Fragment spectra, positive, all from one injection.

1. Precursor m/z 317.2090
55.055:13 = C4H7+, 67.055:23 = C5H7+, 69.070:14 = C5H9+, 71.086:11 = C5H11+, 79.055:17 = C6H7+, 81.070:27 = C6H9+, 91.055:23 = C7H7+, 93.070:14 = C7H9+, 95.086:14 = C7H11+, 105.070:24 = C8H9+, 107.086:10 = C8H11+, 119.086:13 = C9H11+ (C11H18O3 lost), 129.070:15 = C10H9+ (C10H20O3 lost), 131.086:10 = C10H11+ (C10H18O3 lost), 137.096:11 = C9H13O+ (C11H16O2 lost), 145.101:11 = C11H13+ (C9H16O3 lost), 147.080:12 = C10H11O+ (C10H18O2 lost), 185.096:19 = C13H13O+ (C7H16O2 lost), 271.205:11 = C19H27O+ (CH2O2 lost), 281.189:14 = C20H25O+ (2 H2O lost), 299.200:38 = C20H27O2+ (H2O lost), 317.211:100 = C20H29O3+ precursor
Which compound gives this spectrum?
Ion formula C20H29O3+; adduct and structure open. Observed at 5.7 min.

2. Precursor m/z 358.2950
57.071:6 = C4H9+, 60.081:7 = C3H10N+, 85.029:100 = C4H5O2+, 299.221:7 = C17H31O4+ (C3H9N lost), 342.196:42, 343.202:11, 358.293:40 = C20H40NO4+ precursor
Which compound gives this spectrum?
Level 3: CAR 13:0 | C20H39NO4 | [M+H]+. Observed at 5.7 min.

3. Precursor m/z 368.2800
57.071:25 = C4H9+, 59.050:100 = C3H7O+, 67.055:26 = C5H7+, 69.071:12 = C5H9+, 79.055:14 = C6H7+, 81.070:34 = C6H9+, 85.029:31 = C4H5O2+, 86.097:11 = C5H12N+, 91.055:25 = C7H7+, 93.070:26 = C7H9+, 95.086:12 = C7H11+, 101.060:13 = C5H9O2+, 105.070:11 = C8H9+, 107.049:11 = C7H7O+, 119.085:13 = C9H11+, 131.085:14 = C10H11+, 144.009:13, 184.072:17, 322.178:13, 327.113:10, 332.229:59, 333.204:46
Identity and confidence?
Ion formula C21H38NO4+; adduct and structure open. Observed at 5.7 min.

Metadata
Source: Papio
MS platform: Q Exactive
Preparation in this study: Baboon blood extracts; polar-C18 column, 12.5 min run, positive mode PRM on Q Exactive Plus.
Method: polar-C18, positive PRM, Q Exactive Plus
Material: blood
Project: Massive UTEP BB Pos PRM 04192019
Accession: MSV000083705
